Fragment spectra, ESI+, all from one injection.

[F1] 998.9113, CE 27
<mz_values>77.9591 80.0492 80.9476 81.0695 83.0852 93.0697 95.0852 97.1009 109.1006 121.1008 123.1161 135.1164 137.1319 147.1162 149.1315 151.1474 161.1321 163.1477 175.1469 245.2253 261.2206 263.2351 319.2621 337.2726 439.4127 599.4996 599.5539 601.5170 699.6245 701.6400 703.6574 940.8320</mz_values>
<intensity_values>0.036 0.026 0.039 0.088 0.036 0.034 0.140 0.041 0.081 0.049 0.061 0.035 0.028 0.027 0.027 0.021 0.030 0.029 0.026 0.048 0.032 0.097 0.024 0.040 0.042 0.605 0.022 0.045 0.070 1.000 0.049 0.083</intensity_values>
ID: triacylglycerol; TG 61:4; C64H116O6; [M+NH4]+. It comes off at 960 s.
Fragment ions: m/z 940.8320 C60H110NO6+ (loss of C4H10) | m/z 703.6574 C46H87O4+ | m/z 701.6400 C46H85O4+ | m/z 699.6245 C46H83O4+ | m/z 601.5170 C39H69O4+ | m/z 599.4996 C39H67O4+ | m/z 439.4127 C28H55O3+ | m/z 337.2726 C21H37O3+ | m/z 263.2351 C18H31O+ | m/z 245.2253 C18H29+ | m/z 123.1161 C9H15+ | m/z 121.1008 C9H13+ | m/z 109.1006 C8H13+ | m/z 97.1009 C7H13+ | m/z 95.0852 C7H11+ | m/z 81.0695 C6H9+

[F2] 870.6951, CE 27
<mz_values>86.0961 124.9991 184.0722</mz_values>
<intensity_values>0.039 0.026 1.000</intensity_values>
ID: C50H97NO8P+; most likely C50H96NO8P as [M+H]+. No structure assigned. Class: Glycerophospholipids. Confidence 0.98. It comes off at 961 s.
Fragment ions: m/z 184.0722 C5H15NO4P+

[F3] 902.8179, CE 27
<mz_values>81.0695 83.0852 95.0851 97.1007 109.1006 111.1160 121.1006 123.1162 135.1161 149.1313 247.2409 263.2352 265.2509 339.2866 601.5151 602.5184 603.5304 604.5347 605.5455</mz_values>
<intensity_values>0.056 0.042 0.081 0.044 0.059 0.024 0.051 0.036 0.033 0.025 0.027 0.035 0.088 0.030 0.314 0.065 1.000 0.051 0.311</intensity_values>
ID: [M+NH4]+ of TG 54:3, C57H104O6 (rule-based lipid annotation). It comes off at 961 s.
Fragment ions: m/z 605.5455 C39H73O4+ | m/z 603.5304 C39H71O4+ | m/z 601.5151 C39H69O4+ | m/z 265.2509 C18H33O+ | m/z 121.1006 C9H13+ | m/z 109.1006 C8H13+ | m/z 97.1007 C7H13+ | m/z 95.0851 C7H11+ | m/z 83.0852 C6H11+ | m/z 81.0695 C6H9+

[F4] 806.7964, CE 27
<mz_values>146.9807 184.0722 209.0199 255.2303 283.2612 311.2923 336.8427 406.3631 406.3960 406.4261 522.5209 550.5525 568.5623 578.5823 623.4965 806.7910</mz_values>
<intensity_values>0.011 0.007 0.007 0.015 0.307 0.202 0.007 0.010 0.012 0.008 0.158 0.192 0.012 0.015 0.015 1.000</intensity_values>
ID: Not annotated. It comes off at 961 s.

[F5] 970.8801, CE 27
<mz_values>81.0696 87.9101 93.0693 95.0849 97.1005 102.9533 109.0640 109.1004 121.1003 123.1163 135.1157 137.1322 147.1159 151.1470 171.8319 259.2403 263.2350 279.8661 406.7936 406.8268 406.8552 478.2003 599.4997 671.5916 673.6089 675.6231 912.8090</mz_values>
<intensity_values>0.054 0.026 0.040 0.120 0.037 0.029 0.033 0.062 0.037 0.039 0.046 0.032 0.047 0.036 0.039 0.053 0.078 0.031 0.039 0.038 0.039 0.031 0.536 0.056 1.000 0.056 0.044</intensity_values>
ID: triacylglycerol; TG 59:4; C62H112O6; [M+NH4]+. It comes off at 961 s.
Fragment ions: m/z 675.6231 C44H83O4+ | m/z 673.6089 C44H81O4+ | m/z 671.5916 C44H79O4+ | m/z 599.4997 C39H67O4+ | m/z 263.2350 C18H31O+ | m/z 259.2403 C19H31+ | m/z 147.1159 C11H15+ | m/z 135.1157 C10H15+ | m/z 109.1004 C8H13+ | m/z 95.0849 C7H11+ | m/z 93.0693 C7H9+ | m/z 81.0696 C6H9+

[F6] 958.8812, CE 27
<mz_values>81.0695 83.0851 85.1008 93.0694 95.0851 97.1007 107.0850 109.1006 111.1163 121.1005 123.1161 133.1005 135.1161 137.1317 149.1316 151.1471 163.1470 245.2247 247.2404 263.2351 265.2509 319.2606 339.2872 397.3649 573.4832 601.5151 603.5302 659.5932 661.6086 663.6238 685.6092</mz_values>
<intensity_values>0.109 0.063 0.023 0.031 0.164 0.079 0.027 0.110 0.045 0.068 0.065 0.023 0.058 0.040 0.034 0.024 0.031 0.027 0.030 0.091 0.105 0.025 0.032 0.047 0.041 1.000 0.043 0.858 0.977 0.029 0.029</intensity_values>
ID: triacylglycerol; TG 58:3; C61H112O6; [M+NH4]+. It comes off at 962 s.
Fragment ions: m/z 661.6086 C43H81O4+ | m/z 659.5932 C43H79O4+ | m/z 603.5302 C39H71O4+ | m/z 601.5151 C39H69O4+ | m/z 573.4832 C37H65O4+ | m/z 397.3649 C25H49O3+ | m/z 265.2509 C18H33O+ | m/z 263.2351 C18H31O+ | m/z 137.1317 C10H17+ | m/z 135.1161 C10H15+ | m/z 123.1161 C9H15+ | m/z 121.1005 C9H13+ | m/z 111.1163 C8H15+ | m/z 109.1006 C8H13+ | m/z 97.1007 C7H13+ | m/z 95.0851 C7H11+ | m/z 83.0851 C6H11+ | m/z 81.0695 C6H9+

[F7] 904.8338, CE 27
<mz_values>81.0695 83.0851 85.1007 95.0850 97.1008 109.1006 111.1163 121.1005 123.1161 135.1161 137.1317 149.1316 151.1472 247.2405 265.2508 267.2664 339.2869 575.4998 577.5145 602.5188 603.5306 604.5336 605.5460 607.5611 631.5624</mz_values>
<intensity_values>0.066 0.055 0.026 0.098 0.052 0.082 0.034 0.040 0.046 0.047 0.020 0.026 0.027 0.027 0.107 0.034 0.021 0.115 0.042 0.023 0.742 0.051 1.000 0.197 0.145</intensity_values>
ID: [M+NH4]+ of TG 54:2, C57H106O6 (rule-based lipid annotation). Only the total of carbons and double bonds is known. It comes off at 963 s.
Fragment ions: m/z 631.5624 C41H75O4+ | m/z 607.5611 C39H75O4+ | m/z 605.5460 C39H73O4+ | m/z 603.5306 C39H71O4+ | m/z 577.5145 C37H69O4+ | m/z 575.4998 C37H67O4+ | m/z 265.2508 C18H33O+ | m/z 135.1161 C10H15+ | m/z 123.1161 C9H15+ | m/z 109.1006 C8H13+ | m/z 97.1008 C7H13+ | m/z 95.0850 C7H11+ | m/z 83.0851 C6H11+ | m/z 81.0695 C6H9+

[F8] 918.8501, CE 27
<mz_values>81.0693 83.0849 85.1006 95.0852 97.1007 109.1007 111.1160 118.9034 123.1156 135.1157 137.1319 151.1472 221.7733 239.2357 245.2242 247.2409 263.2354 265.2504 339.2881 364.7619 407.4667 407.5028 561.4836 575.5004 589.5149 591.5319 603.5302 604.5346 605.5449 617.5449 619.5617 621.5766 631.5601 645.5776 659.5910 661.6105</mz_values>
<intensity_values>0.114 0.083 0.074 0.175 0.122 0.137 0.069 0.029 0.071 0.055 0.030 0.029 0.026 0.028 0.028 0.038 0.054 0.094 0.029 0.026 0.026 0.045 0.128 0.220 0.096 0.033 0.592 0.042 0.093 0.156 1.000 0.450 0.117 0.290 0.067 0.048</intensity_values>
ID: triacylglycerol; TG 55:2; C58H108O6; [M+NH4]+. It comes off at 963 s.
Fragment ions: m/z 661.6105 C43H81O4+ | m/z 659.5910 C43H79O4+ | m/z 645.5776 C42H77O4+ | m/z 631.5601 C41H75O4+ | m/z 621.5766 C40H77O4+ | m/z 619.5617 C40H75O4+ | m/z 617.5449 C40H73O4+ | m/z 605.5449 C39H73O4+ | m/z 603.5302 C39H71O4+ | m/z 589.5149 C38H69O4+ | m/z 575.5004 C37H67O4+ | m/z 561.4836 C36H65O4+ | m/z 265.2504 C18H33O+ | m/z 263.2354 C18H31O+ | m/z 135.1157 C10H15+ | m/z 123.1156 C9H15+ | m/z 111.1160 C8H15+ | m/z 109.1007 C8H13+ | m/z 97.1007 C7H13+ | m/z 95.0852 C7H11+ | m/z 85.1006 C6H13+ | m/z 83.0849 C6H11+ | m/z 81.0693 C6H9+

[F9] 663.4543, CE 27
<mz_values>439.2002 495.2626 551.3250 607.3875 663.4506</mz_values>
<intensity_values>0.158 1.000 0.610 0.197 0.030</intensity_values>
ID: Level 2: Tris(2,4-di-tert-butylphenyl)phosphate | C42H63O4P | [M+H]+ | CC(C)(C)c1ccc(OP(=O)(Oc2ccc(C(C)(C)C)cc2C(C)(C)C)Oc2ccc(C(C)(C)C)cc2C(C)(C)C)c(C(C)(C)C)c1. Class: Organic phosphoric acids and derivatives. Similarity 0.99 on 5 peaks. It comes off at 963 s.
Fragment ions: m/z 663.4506 C42H64O4P+ precursor | m/z 607.3875 C38H56O4P+ (loss of C4H8) | m/z 551.3250 C34H48O4P+ | m/z 495.2626 C30H40O4P+ | m/z 439.2002 C26H32O4P+

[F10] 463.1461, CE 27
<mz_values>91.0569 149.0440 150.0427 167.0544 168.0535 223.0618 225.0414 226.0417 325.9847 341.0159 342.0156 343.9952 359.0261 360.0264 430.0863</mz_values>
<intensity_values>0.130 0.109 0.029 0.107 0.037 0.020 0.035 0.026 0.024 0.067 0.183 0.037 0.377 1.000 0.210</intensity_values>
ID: C22H17F2N8O2+ fits the precursor and fragments; [M+H]+ of C22H16F2N8O2. Structure not assigned. It comes off at 964 s.
Fragment ions: m/z 149.0440 C6H5N4O+

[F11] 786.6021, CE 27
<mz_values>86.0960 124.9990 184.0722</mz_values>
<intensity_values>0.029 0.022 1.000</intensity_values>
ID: Composition C44H85NO8P+; not identified further. Class: Glycerophospholipids. Confidence 1.00. It comes off at 964 s.
Fragment ions: m/z 184.0722 C5H15NO4P+

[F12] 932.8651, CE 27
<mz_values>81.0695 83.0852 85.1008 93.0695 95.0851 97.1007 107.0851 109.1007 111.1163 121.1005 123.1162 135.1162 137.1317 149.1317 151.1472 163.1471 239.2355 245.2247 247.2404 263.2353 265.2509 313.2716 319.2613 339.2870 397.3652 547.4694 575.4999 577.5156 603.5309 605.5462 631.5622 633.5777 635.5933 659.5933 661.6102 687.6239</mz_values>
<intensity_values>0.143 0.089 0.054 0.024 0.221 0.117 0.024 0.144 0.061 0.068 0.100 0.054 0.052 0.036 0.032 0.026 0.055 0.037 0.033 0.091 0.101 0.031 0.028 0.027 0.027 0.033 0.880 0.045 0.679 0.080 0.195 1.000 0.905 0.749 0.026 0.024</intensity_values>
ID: Level 3: TG 56:2 | C59H110O6 | [M+NH4]+. It comes off at 964 s.
Fragment ions: m/z 659.5933 C43H79O4+ | m/z 635.5933 C41H79O4+ | m/z 633.5777 C41H77O4+ | m/z 631.5622 C41H75O4+ | m/z 605.5462 C39H73O4+ | m/z 603.5309 C39H71O4+ | m/z 577.5156 C37H69O4+ | m/z 575.4999 C37H67O4+ | m/z 265.2509 C18H33O+ | m/z 263.2353 C18H31O+ | m/z 239.2355 C16H31O+ | m/z 137.1317 C10H17+ | m/z 135.1162 C10H15+ | m/z 123.1162 C9H15+ | m/z 121.1005 C9H13+ | m/z 111.1163 C8H15+ | m/z 109.1007 C8H13+ | m/z 97.1007 C7H13+ | m/z 95.0851 C7H11+ | m/z 85.1008 C6H13+ | m/z 83.0852 C6H11+ | m/z 81.0695 C6H9+

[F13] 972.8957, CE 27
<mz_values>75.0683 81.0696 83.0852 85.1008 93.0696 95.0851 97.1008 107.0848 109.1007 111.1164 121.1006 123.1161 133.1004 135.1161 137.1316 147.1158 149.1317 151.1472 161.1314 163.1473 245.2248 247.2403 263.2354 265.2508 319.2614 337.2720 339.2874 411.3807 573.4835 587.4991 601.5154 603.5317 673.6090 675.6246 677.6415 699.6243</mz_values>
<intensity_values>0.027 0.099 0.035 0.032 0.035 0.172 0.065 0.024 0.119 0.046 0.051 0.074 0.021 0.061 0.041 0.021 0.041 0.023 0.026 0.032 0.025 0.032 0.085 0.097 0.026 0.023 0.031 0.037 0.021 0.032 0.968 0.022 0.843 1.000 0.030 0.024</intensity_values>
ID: Lipid: TG 59:3 (C62H114O6, [M+NH4]+). It comes off at 965 s.
Fragment ions: m/z 675.6246 C44H83O4+ | m/z 673.6090 C44H81O4+ | m/z 601.5154 C39H69O4+ | m/z 265.2508 C18H33O+ | m/z 263.2354 C18H31O+ | m/z 149.1317 C11H17+ | m/z 137.1316 C10H17+ | m/z 135.1161 C10H15+ | m/z 123.1161 C9H15+ | m/z 121.1006 C9H13+ | m/z 111.1164 C8H15+ | m/z 109.1007 C8H13+ | m/z 97.1008 C7H13+ | m/z 95.0851 C7H11+ | m/z 81.0696 C6H9+

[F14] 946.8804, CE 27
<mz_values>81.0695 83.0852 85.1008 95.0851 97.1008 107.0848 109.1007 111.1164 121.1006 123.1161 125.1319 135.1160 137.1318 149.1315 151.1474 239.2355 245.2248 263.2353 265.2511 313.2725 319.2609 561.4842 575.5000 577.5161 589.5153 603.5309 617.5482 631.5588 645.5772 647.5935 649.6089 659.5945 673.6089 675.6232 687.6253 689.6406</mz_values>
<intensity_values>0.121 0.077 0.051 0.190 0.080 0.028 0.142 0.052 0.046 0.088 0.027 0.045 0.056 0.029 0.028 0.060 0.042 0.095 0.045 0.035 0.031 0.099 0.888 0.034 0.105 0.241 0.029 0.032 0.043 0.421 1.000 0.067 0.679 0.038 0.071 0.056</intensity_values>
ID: triacylglycerol; TG 57:2; C60H112O6; [M+NH4]+. It comes off at 965 s.
Fragment ions: m/z 689.6406 C45H85O4+ | m/z 687.6253 C45H83O4+ | m/z 673.6089 C44H81O4+ | m/z 659.5945 C43H79O4+ | m/z 649.6089 C42H81O4+ | m/z 647.5935 C42H79O4+ | m/z 645.5772 C42H77O4+ | m/z 603.5309 C39H71O4+ | m/z 589.5153 C38H69O4+ | m/z 575.5000 C37H67O4+ | m/z 561.4842 C36H65O4+ | m/z 265.2511 C18H33O+ | m/z 263.2353 C18H31O+ | m/z 245.2248 C18H29+ | m/z 239.2355 C16H31O+ | m/z 137.1318 C10H17+ | m/z 135.1160 C10H15+ | m/z 123.1161 C9H15+ | m/z 121.1006 C9H13+ | m/z 111.1164 C8H15+ | m/z 109.1007 C8H13+ | m/z 97.1008 C7H13+ | m/z 95.0851 C7H11+ | m/z 85.1008 C6H13+ | m/z 83.0852 C6H11+ | m/z 81.0695 C6H9+

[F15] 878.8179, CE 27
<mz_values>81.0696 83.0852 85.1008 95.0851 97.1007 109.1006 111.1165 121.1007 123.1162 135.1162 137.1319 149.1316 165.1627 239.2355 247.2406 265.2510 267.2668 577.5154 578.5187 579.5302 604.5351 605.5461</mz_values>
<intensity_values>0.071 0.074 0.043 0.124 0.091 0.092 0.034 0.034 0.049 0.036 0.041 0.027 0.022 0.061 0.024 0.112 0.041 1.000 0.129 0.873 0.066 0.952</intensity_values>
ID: Level 3: TG 52:1 | C55H104O6 | [M+NH4]+. It comes off at 965 s.
Fragment ions: m/z 605.5461 C39H73O4+ | m/z 579.5302 C37H71O4+ | m/z 577.5154 C37H69O4+ | m/z 267.2668 C18H35O+ | m/z 265.2510 C18H33O+ | m/z 239.2355 C16H31O+ | m/z 137.1319 C10H17+ | m/z 123.1162 C9H15+ | m/z 109.1006 C8H13+ | m/z 97.1007 C7H13+ | m/z 95.0851 C7H11+ | m/z 85.1008 C6H13+ | m/z 83.0852 C6H11+ | m/z 81.0696 C6H9+

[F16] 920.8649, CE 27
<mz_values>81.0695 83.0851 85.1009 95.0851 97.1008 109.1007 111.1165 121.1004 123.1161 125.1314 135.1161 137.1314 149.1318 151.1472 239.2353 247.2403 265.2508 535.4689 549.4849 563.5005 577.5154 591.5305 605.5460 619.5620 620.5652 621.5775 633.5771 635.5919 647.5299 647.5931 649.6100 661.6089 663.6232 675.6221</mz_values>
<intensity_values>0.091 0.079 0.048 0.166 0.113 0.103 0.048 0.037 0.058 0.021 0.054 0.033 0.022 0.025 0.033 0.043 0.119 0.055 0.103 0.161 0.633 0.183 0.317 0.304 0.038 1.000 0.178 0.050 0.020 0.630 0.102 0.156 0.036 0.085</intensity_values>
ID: Lipid: TG 55:1 (C58H110O6, [M+NH4]+). Only the total of carbons and double bonds is known. It comes off at 965 s.
Fragment ions: m/z 675.6221 C44H83O4+ | m/z 661.6089 C43H81O4+ | m/z 649.6100 C42H81O4+ | m/z 647.5931 C42H79O4+ | m/z 635.5919 C41H79O4+ | m/z 633.5771 C41H77O4+ | m/z 621.5775 C40H77O4+ | m/z 619.5620 C40H75O4+ | m/z 605.5460 C39H73O4+ | m/z 591.5305 C38H71O4+ | m/z 577.5154 C37H69O4+ | m/z 563.5005 C36H67O4+ | m/z 549.4849 C35H65O4+ | m/z 535.4689 C34H63O4+ | m/z 265.2508 C18H33O+ | m/z 247.2403 C18H31+ | m/z 135.1161 C10H15+ | m/z 123.1161 C9H15+ | m/z 111.1165 C8H15+ | m/z 109.1007 C8H13+ | m/z 97.1008 C7H13+ | m/z 95.0851 C7H11+ | m/z 85.1009 C6H13+ | m/z 83.0851 C6H11+ | m/z 81.0695 C6H9+

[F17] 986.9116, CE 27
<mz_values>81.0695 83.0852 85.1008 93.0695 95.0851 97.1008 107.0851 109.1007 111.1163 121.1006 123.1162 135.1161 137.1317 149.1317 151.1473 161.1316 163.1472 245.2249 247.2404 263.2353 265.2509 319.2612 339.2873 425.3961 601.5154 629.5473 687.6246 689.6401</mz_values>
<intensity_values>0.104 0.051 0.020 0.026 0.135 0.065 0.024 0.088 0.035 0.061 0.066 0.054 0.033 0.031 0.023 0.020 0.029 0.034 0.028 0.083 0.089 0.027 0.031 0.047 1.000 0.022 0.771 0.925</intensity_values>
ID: Lipid: TG 60:3 (C63H116O6, [M+NH4]+). It comes off at 966 s.
Fragment ions: m/z 689.6401 C45H85O4+ | m/z 687.6246 C45H83O4+ | m/z 601.5154 C39H69O4+ | m/z 425.3961 C27H53O3+ | m/z 265.2509 C18H33O+ | m/z 263.2353 C18H31O+ | m/z 135.1161 C10H15+ | m/z 123.1162 C9H15+ | m/z 121.1006 C9H13+ | m/z 109.1007 C8H13+ | m/z 97.1008 C7H13+ | m/z 95.0851 C7H11+ | m/z 83.0852 C6H11+ | m/z 81.0695 C6H9+

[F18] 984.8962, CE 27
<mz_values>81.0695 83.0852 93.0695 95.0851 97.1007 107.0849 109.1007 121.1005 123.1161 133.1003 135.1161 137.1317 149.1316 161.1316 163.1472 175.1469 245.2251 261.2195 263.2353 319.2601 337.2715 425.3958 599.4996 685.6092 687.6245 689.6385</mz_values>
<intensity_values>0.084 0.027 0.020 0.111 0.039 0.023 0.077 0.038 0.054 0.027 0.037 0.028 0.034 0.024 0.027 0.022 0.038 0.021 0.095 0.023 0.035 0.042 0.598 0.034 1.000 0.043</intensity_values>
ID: Level 3: TG 60:4 | C63H114O6 | [M+NH4]+. Sum composition; the individual chains are not resolved. It comes off at 967 s.
Fragment ions: m/z 689.6385 C45H85O4+ | m/z 687.6245 C45H83O4+ | m/z 599.4996 C39H67O4+ | m/z 425.3958 C27H53O3+ | m/z 263.2353 C18H31O+ | m/z 123.1161 C9H15+ | m/z 109.1007 C8H13+ | m/z 95.0851 C7H11+ | m/z 81.0695 C6H9+

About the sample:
Source: Helicoverpa armigera
MS platform: Thermo Fusion Tribrid Orbitrap
Study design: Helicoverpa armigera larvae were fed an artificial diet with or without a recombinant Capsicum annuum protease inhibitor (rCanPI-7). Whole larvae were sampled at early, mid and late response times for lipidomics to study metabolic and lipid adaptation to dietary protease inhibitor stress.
Medium: artificial diet
Method: positive mode
Material: whole larvae
Treatment: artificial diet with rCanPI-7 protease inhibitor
Time: mid response (12-24 h)
Project: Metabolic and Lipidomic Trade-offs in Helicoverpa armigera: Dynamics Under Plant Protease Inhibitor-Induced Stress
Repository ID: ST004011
